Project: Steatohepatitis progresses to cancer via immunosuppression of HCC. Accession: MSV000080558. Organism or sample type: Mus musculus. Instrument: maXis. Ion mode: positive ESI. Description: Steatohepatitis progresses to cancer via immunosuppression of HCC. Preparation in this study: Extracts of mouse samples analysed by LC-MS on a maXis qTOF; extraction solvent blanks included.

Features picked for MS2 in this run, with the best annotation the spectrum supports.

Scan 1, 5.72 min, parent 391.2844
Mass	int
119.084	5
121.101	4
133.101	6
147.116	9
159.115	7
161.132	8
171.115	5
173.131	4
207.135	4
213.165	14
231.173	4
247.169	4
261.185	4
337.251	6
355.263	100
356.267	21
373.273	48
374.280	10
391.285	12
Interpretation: The ion is C24H39O4+.
Peak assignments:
  391.285: C24H39O4+ precursor
  373.273: C24H37O3+
  355.263: C24H35O2+
  337.251: C24H33O+
  261.185: C17H25O2+
  247.169: C16H23O2+
  231.173: C16H23O+
  173.131: C13H17+
  171.115: C13H15+
  161.132: C12H17+
  147.116: C11H15+
  133.101: C10H13+
  121.101: C9H13+
  119.084: C9H11+

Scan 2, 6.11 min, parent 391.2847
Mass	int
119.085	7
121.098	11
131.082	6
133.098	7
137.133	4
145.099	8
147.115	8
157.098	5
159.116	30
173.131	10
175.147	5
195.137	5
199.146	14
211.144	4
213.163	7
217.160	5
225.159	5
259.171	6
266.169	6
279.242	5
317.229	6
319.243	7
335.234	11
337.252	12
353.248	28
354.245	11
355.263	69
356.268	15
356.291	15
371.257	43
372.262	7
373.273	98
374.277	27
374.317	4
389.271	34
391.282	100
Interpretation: The ion is C24H39O4+. Class: Steroids and steroid derivatives.
Peak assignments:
  391.282: C24H39O4+ precursor
  373.273: C24H37O3+
  355.263: C24H35O2+
  337.252: C24H33O+
  213.163: C16H21+
  195.137: C12H19O2+
  175.147: C13H19+
  173.131: C13H17+
  159.116: C12H15+
  137.133: C10H17+
  119.085: C9H11+

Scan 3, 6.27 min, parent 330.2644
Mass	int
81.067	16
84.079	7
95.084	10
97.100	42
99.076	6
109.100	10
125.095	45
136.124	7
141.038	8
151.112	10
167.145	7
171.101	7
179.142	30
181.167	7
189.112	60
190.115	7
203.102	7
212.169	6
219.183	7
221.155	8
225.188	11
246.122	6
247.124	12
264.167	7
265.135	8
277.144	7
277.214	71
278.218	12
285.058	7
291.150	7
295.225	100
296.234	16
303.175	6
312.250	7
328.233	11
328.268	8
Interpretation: The ion is C18H36NO4+.
Peak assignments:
  295.225: C18H31O3+
  277.214: C18H29O2+
  189.112: C9H17O4+
  179.142: C12H19O+
  171.101: C9H15O3+
  151.112: C10H15O+
  125.095: C8H13O+
  109.100: C8H13+

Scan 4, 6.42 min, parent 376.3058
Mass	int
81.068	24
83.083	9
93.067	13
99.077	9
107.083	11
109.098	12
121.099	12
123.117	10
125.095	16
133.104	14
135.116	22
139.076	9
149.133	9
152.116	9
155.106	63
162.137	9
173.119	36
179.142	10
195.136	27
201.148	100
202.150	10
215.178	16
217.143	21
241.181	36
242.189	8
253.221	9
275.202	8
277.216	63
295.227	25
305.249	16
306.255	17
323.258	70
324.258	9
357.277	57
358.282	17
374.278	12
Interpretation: The ion is C20H42NO5+.
Peak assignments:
  323.258: C20H35O3+
  306.255: C20H34O2+•
  277.216: C18H29O2+
  217.143: C11H21O4+
  201.148: C11H21O3+
  179.142: C12H19O+
  173.119: C12H15N+•
  155.106: C9H15O2+
  135.116: C10H15+
  125.095: C8H13O+
  123.117: C9H15+

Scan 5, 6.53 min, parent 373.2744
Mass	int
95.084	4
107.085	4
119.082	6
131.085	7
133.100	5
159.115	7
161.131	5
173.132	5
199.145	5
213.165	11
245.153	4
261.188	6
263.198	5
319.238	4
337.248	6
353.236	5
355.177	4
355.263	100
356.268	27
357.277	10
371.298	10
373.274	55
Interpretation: The ion is C24H37O3+.
Peak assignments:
  373.274: C24H37O3+ precursor
  355.263: C24H35O2+
  263.198: C17H27O2+
  245.153: C16H21O2+
  173.132: C13H17+
  133.100: C10H13+
  131.085: C10H11+
  107.085: C8H11+

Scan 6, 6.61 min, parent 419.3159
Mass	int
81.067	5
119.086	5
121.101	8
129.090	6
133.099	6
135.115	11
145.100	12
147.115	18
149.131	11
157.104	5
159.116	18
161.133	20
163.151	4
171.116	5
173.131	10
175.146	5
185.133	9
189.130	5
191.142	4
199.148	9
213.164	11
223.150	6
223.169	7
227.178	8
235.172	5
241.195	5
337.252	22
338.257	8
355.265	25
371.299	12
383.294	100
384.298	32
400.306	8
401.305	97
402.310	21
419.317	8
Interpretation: C26H43O4+; most likely C26H42O4 as [M+H]+. No structure assigned.
Peak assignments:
  419.317: C26H43O4+ precursor
  401.305: C26H41O3+
  383.294: C26H39O2+
  337.252: C24H33O+
  241.195: C18H25+
  227.178: C17H23+
  223.169: C14H23O2+
  213.164: C16H21+
  199.148: C15H19+
  191.142: C13H19O+
  173.131: C13H17+
  171.116: C13H15+
  161.133: C12H17+
  159.116: C12H15+
  149.131: C11H17+
  145.100: C11H13+
  129.090: C7H13O2+
  121.101: C9H13+

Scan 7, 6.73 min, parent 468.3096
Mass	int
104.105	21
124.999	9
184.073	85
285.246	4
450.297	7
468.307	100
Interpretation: [M+H]+ of LPC 14:0, C22H46NO7P (rule-based lipid annotation). The spectrum gives chain length, not branching or attachment site.
Peak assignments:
  450.297: C22H45NO6P+
  184.073: C5H15NO4P+
  124.999: C2H6O4P+

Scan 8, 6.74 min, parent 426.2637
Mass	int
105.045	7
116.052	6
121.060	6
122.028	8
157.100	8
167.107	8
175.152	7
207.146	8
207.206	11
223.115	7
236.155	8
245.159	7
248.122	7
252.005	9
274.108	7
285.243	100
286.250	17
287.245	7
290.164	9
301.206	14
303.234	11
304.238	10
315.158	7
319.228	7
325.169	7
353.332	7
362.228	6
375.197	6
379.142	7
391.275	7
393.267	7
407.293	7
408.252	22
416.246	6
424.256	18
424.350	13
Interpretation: lysophosphatidylethanolamine; LPE 14:0; C19H40NO7P; [M+H]+.
Peak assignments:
  157.100: C12H13+

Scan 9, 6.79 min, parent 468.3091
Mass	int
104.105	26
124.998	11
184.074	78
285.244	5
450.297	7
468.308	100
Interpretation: The ion is C22H47NO7P+.
Peak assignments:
  468.308: C22H47NO7P+ precursor
  450.297: C22H45NO6P+
  184.074: C12H10NO+

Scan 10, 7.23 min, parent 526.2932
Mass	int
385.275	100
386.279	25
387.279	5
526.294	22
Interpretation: Level 3: LPE 22:6 | C27H44NO7P | [M+H]+. The chain is known only by its carbons and double bonds.

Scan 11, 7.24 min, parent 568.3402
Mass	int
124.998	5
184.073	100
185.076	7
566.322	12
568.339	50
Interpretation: The ion is C30H51NO7P+.
Peak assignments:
  568.339: C30H51NO7P+ precursor
  184.073: C5H15NO4P+

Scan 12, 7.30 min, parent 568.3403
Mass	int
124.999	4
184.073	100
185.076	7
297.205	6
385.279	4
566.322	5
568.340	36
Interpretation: The ion is C30H51NO7P+.
Peak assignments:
  568.340: C30H51NO7P+ precursor
  297.205: C17H29O4+
  184.073: C5H15NO4P+
  124.999: C2H6O4P+
